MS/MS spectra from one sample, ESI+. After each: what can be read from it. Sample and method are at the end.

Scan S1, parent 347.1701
strong (>30%): 201.1123 [C10H17O4+] 129.0547 111.0442 [C6H7O2+] 147.0653 [C6H11O4+] 101.0598 [C5H9O2+]
medium (5-30%): 183.1017 [C10H15O3+] 83.0493 [C5H7O+]
weak (<5%): 329.1630 311.1529 81.0701
Best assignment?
Ion formula C16H27O8+; adduct and structure open. Observed at 7.6 min.

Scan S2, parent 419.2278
strong (>30%): 201.1122 [C10H17O4+] 129.0546 111.0441 [C6H7O2+] 147.0652 [C6H11O4+] 101.0598 [C5H9O2+]
medium (5-30%): 183.1017 [C10H15O3+] 202.1155 402.2205 83.0493 [C5H7O+] 130.0581
Best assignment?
Tentative: (AA-BD)2 linear (C20H34O9, [M+H]+), C(CCC(=O)OCCCCO)CC(=O)OCCCCOC(=O)CCCCC(=O)O, or a close isomer. Observed at 7.6 min.

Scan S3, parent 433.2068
strong (>30%): 155.0704 [C8H11O3+]
medium (5-30%): 433.2072 [C20H33O10+ precursor] 173.0810 [C8H13O4+] 111.0441 [C6H7O2+] 217.1073 [C10H17O5+] 83.0493 [C5H7O+] 389.1812 [C18H29O9+ (loss of C2H4O)] 127.0754 [C7H11O2+]
weak (<5%): 129.0547 101.0598
Annotation?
Ion formula C20H33O10+; adduct and structure open. Likely class: Carboxylic acids and derivatives. Observed at 7.6 min.

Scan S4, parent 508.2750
strong (>30%): 201.1122 [C10H17O4+] 129.0547 111.0441 [C6H7O2+] 147.0654 [C6H11O4+]
medium (5-30%): 101.0599 [C5H9O2+] 329.1606 [C16H25O7+] 183.1018 [C10H15O3+] 89.0600 [C4H9O2+] 83.0493 [C5H7O+] 133.0860 [C6H13O3+]
Which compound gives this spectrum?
C23H42NO11+; most likely C23H38O11 as [M+NH4]+. No structure assigned. Observed at 7.9 min.

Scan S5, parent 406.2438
strong (>30%): 215.1282 [C11H19O4+] 143.0705 [C7H11O3+] 111.0442 [C6H7O2+] 161.0811 [C7H13O4+]
medium (5-30%): 201.1123 [C10H17O4+] 406.2427 [C19H36NO8+ precursor] 129.0547 361.1865 [C17H29O8+ (loss of C2H7N)] 115.0756 [C6H11O2+] 183.1017 [C10H15O3+]
Identity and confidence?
Ion formula C19H36NO8+; adduct and structure open. Observed at 8.0 min.

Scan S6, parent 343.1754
strong (>30%): 111.0442 [C6H7O2+] 143.0704 [C7H11O3+] 161.0810 [C7H13O4+] 129.0547 215.1282 [C11H19O4+] 115.0755 [C6H11O2+]
medium (5-30%): 83.0493 [C5H7O+] 183.1018 [C10H15O3+] 97.0649 [C6H9O+] 101.0599 [C5H9O2+]
Annotation?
Ion formula C17H27O7+; adduct and structure open. Observed at 8.1 min.

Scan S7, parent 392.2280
strong (>30%): 215.1282 [C11H19O4+] 111.0442 [C6H7O2+] 161.0811 [C7H13O4+] 143.0705 [C7H11O3+]
medium (5-30%): 149.0237 [C8H5O3+] 129.0548 115.0755 [C6H11O2+] 150.0269 183.1020 [C10H15O3+] 361.1864 [C17H29O8+ (loss of CH5N)]
Which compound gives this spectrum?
C18H34NO8+; most likely C18H30O8 as [M+NH4]+. No structure assigned. Observed at 8.1 min.
Candidates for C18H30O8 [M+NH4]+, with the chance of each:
  COC(=O)CCCCC(=O)OCCCCOC(=O)CCCCC(=O)OC, p=16%
  something else, p=84%

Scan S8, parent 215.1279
strong (>30%): 111.0442 [C6H7O2+] 129.0547 143.0704 [C7H11O3+ (loss of C4H8O)] 115.0755 [C6H11O2+] 161.0811 [C7H13O4+ (loss of C4H6)]
medium (5-30%): 215.1277 [C11H19O4+ precursor] 83.0493 [C5H7O+] 97.0649 [C6H9O+] 109.1013 [C8H13+] 183.1018 [C10H15O3+ (loss of CH4O)]
Best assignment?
Ion formula C11H19O4+; adduct and structure open. Observed at 8.1 min.

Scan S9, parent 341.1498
strong (>30%): 132.0445 [C8H6NO+]
medium (5-30%): 225.1024 [C14H13N2O+] 269.0923 [C15H13N2O3+ (loss of C4H8O)] 106.0652 [C7H8N+] 150.0551 [C8H8NO2+]
weak (<5%): 341.1497 [C19H21N2O4+ precursor] 251.0818
Best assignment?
Ion formula C19H21N2O4+; adduct and structure open. Observed at 8.1 min.

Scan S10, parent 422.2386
strong (>30%): 173.0810 [C8H13O4+] 187.0966 [C9H15O4+] 387.2018 [C19H31O8+ (loss of H2O + NH3)] 111.0441 [C6H7O2+] 215.1281 [C11H19O4+] 155.0704 [C8H11O3+] 161.0810 [C7H13O4+] 143.0704 [C7H11O3+] 129.0547
medium (5-30%): 115.0754 [C6H11O2+]
Annotation?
C19H36NO9+; most likely C19H32O9 as [M+NH4]+. No structure assigned. Observed at 8.1 min.

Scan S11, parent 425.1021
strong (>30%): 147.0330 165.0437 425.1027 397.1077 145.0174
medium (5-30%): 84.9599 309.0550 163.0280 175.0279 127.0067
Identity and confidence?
No confident match or formula. Observed at 8.1 min.

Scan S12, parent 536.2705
strong (>30%): 173.0810 [C8H13O4+] 201.1122 [C10H17O4+] 129.0547 111.0441 [C6H7O2+] 373.1860 [C18H29O8+]
medium (5-30%): 147.0652 [C6H11O4+] 155.0704 [C8H11O3+] 101.0598 [C5H9O2+] 329.1597 [C16H25O7+] 183.1017 [C10H15O3+]
What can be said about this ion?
C24H42NO12+; most likely C24H38O12 as [M+NH4]+. No structure assigned. Likely class: Carboxylic acids and derivatives. Observed at 8.1 min.

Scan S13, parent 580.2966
strong (>30%): 173.0810 [C8H13O4+] 155.0704 [C8H11O3+] 217.1073 [C10H17O5+]
medium (5-30%): 373.1861 [C18H29O8+] 111.0442 [C6H7O2+] 545.2595 [C26H41O12+ (loss of H2O + NH3)] 345.1548 [C16H25O8+] 129.0547 201.1122 [C10H17O4+] 101.0598 [C5H9O2+]
Identity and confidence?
C26H46NO13+; most likely C26H42O13 as [M+NH4]+. No structure assigned. Likely class: Carboxylic acids and derivatives. Observed at 8.2 min.

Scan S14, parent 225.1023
strong (>30%): 132.0446 [C8H6NO+ (loss of C6H7N)]
medium (5-30%): 106.0653 [C7H8N+] 225.1035 [C14H13N2O+ precursor] 149.0600 120.0446 [C7H6NO+]
weak (<5%): 105.0339 207.1387 81.0701 175.1486 107.0857
Annotation?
Ion formula C14H13N2O+; adduct and structure open. Observed at 8.2 min.

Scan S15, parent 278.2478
strong (>30%): 233.1903 [C16H25O+ (loss of C2H7N)] 278.2488 [C18H32NO+ precursor]
weak (<5%): 163.1118 [C11H15O+] 101.0600 174.9525 80.9474 81.0694 162.1039 177.1268 111.0436
Which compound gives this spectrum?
Ion formula C18H32NO+; adduct and structure open. Likely class: Benzene and substituted derivatives. Observed at 8.2 min.

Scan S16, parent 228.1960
strong (>30%): 95.0856 [C7H11+] 175.1483 [C13H19+ (loss of 2 H2O + NH3)] 109.1013 [C8H13+] 81.0701 [C6H9+] 83.0857 [C6H11+] 193.1588 [C13H21O+ (loss of H2O + NH3)]
medium (5-30%): 97.1013 [C7H13+] 133.1013 [C10H13+ (loss of C3H13NO2)] 119.0856 [C9H11+] 228.1962 [C13H26NO2+ precursor]
Which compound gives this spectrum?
Ion formula C13H26NO2+; adduct and structure open. Likely class: Fatty Acyls. Observed at 8.3 min.

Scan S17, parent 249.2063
strong (>30%): 115.1119 [C7H15O+] 173.1538 [C10H21O2+ (loss of C3H8O2)] 117.0911 [C6H13O2+]
medium (5-30%): 97.1012 [C7H13+] 231.1750 231.1382 107.0857 [C8H11+] 109.0650 [C7H9O+] 161.0965 203.1439
Identity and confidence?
C13H29O4+; most likely C13H28O4 as [M+H]+. No structure assigned. Likely class: Organooxygen compounds. Observed at 8.3 min.

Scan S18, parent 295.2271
strong (>30%): 295.2267 [C18H31O3+ precursor] 277.2165 [C18H29O2+ (loss of H2O)]
medium (5-30%): 125.0962 [C8H13O+] 189.1123 97.1013 [C7H13+] 107.0856 [C8H11+] 165.1276 [C11H17O+] 81.0701 [C6H9+] 95.0856 [C7H11+] 109.1013 [C8H13+]
Best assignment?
Ion formula C18H31O3+; adduct and structure open. Observed at 8.4 min.

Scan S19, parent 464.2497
strong (>30%): 201.1123 [C10H17O4+] 399.2018 [C20H31O8+ (loss of CH7NO2)] 129.0547 199.0966 [C10H15O4+] 111.0442 [C6H7O2+] 101.0598 [C5H9O2+]
medium (5-30%): 147.0653 [C6H11O4+] 229.1073 [C11H17O5+] 183.1018 [C10H15O3+] 329.1598 [C16H25O7+]
Which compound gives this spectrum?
C21H38NO10+; most likely C21H34O10 as [M+NH4]+. No structure assigned. Observed at 8.4 min.

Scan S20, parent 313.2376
strong (>30%): 113.0962 [C7H13O+] 85.1014 [C6H13+] 295.2271 [C18H31O3+ (loss of H2O)] 277.2165 [C18H29O2+ (loss of 2 H2O)] 95.0857 [C7H11+] 121.1012 [C9H13+]
medium (5-30%): 165.1276 [C11H17O+] 81.0701 [C6H9+] 139.1120 [C9H15O+] 155.1068 [C9H15O2+]
Best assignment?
Ion formula C18H33O4+; adduct and structure open. Observed at 8.4 min.
Candidates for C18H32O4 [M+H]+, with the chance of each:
  10,12-dioxooctadecanoic acid, CCCCCCC(=O)CC(=O)CCCCCCCCC(=O)O, p=13%
  something else, p=87%

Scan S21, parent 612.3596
strong (>30%): 99.0441 [C5H7O2+]
medium (5-30%): 133.0860 [C6H13O3+] 89.0598 [C4H9O2+] 303.1805 [C15H27O6+] 445.2435
weak (<5%): 87.0443 [C4H7O2+] 81.0701 [C6H9+] 99.0805 [C6H11O+] 231.1592 143.0704
Identity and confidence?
C28H54NO13+; most likely C28H50O13 as [M+NH4]+. No structure assigned. Likely class: Carboxylic acids and derivatives. Observed at 8.4 min.

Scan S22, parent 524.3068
strong (>30%): 99.0441 [C5H7O2+]
medium (5-30%): 89.0599 [C4H9O2+] 133.0860 [C6H13O3+] 313.1650 99.0805 [C6H11O+]
weak (<5%): 303.1803 [C15H27O6+] 81.0701 [C6H9+] 357.1909 87.0442 177.1122
What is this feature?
C24H46NO11+; most likely C24H42O11 as [M+NH4]+. No structure assigned. Likely class: Organooxygen compounds. Observed at 8.4 min.

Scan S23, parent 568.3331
strong (>30%): 99.0441 [C5H7O2+] 89.0598 [C4H9O2+]
medium (5-30%): 133.0860 [C6H13O3+] 357.1915 99.0805 [C6H11O+] 81.0701 [C6H9+] 177.1121 [C8H17O4+] 347.2071 [C17H31O7+]
weak (<5%): 87.0442 [C4H7O2+] 303.1808
Best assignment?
C26H50NO12+; most likely C26H46O12 as [M+NH4]+. No structure assigned. Observed at 8.4 min.

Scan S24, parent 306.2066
strong (>30%): 288.1960 [C18H26NO2+ (loss of H2O)] 246.1491 [C15H20NO2+ (loss of C3H8O)] 260.2011 [C17H26NO+ (loss of CH2O2)] 218.1541 [C14H20NO+ (loss of C4H8O2)]
medium (5-30%): 136.1122 [C9H14N+] 162.0915 [C10H12NO+] 306.2036 [C18H28NO3+ precursor] 178.1591 [C12H20N+] 186.0914 176.1071 [C11H14NO+]
What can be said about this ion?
Ion formula C18H28NO3+; adduct and structure open. Observed at 8.4 min.

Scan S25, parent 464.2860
strong (>30%): 201.1124 [C10H17O4+] 129.0547 147.0653 [C6H11O4+] 111.0442 [C6H7O2+] 101.0598 [C5H9O2+] 83.0857 [C6H11+] 229.1436 [C12H21O4+]
medium (5-30%): 183.1017 [C10H15O3+] 175.0966 [C8H15O4+] 211.1333 [C12H19O3+]
Which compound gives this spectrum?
C22H42NO9+; most likely C22H38O9 as [M+NH4]+. No structure assigned. Observed at 8.5 min.

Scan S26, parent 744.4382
strong (>30%): 99.0442 [C5H7O2+]
medium (5-30%): 89.0599 [C4H9O2+] 133.0861 [C6H13O3+]
weak (<5%): 143.0704 [C7H11O3+] 99.0806 [C6H11O+] 87.0442 [C4H7O2+] 81.0701 489.2698 391.2335 177.1124
Identity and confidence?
C34H66NO16+; most likely C34H62O16 as [M+NH4]+. No structure assigned. Observed at 8.5 min.

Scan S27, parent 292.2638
strong (>30%): 292.2636 [C19H34NO+ precursor]
medium (5-30%): 180.1385 [C11H18NO+] 135.0806 [C9H11O+]
weak (<5%): 247.2059 [C17H27O+ (loss of C2H7N)] 113.1325 [C8H17+] 147.0654 233.1905 [C16H25O+ (loss of C3H9N)] 129.0548 111.0441 130.0582
What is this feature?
C19H34NO+; most likely C19H33NO as [M+H]+. No structure assigned. Likely class: Benzene and substituted derivatives. Observed at 8.5 min.

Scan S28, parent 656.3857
strong (>30%): 99.0442 [C5H7O2+]
medium (5-30%): 89.0598 [C4H9O2+] 133.0860 [C6H13O3+] 401.2173 99.0805 [C6H11O+]
weak (<5%): 143.0704 [C7H11O3+] 87.0443 391.2332 81.0701 231.1230
What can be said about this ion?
C30H58NO14+; most likely C30H54O14 as [M+NH4]+. No structure assigned. Likely class: Carboxylic acids and derivatives. Observed at 8.5 min.

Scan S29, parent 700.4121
strong (>30%): 99.0442 [C5H7O2+]
medium (5-30%): 89.0598 [C4H9O2+] 133.0860 [C6H13O3+]
weak (<5%): 99.0805 [C6H11O+] 143.0704 [C7H11O3+] 87.0442 [C4H7O2+] 401.2178 177.1123 [C8H17O4+] 81.0701 231.1231
What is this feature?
C32H62NO15+; most likely C32H58O15 as [M+NH4]+. No structure assigned. Likely class: Carboxylic acids and derivatives. Observed at 8.5 min.

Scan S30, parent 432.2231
strong (>30%): 125.0235 [C6H5O3+] 197.0810 [C10H13O4+] 143.0340 [C6H7O4+] 325.1286
medium (5-30%): 129.0547 111.0442 [C6H7O2+] 415.1966 [C20H31O9+ (loss of NH3)] 343.1392 [C16H23O8+ (loss of C4H11NO)] 201.1122 [C10H17O4+] 253.0709
Which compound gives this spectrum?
C20H34NO9+; most likely C20H30O9 as [M+NH4]+. No structure assigned. Observed at 8.5 min.

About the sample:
Source given for the study: environmental samples
Instrument: Q Exactive
Study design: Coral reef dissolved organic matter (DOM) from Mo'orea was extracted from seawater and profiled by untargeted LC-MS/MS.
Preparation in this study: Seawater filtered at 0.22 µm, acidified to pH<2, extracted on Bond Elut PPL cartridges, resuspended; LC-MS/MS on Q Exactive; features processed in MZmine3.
Setting: coral reef, Mo'orea
Material: seawater DOM (PPL extract)
Method: Q Exactive LC-MS/MS, PPL extract
Title: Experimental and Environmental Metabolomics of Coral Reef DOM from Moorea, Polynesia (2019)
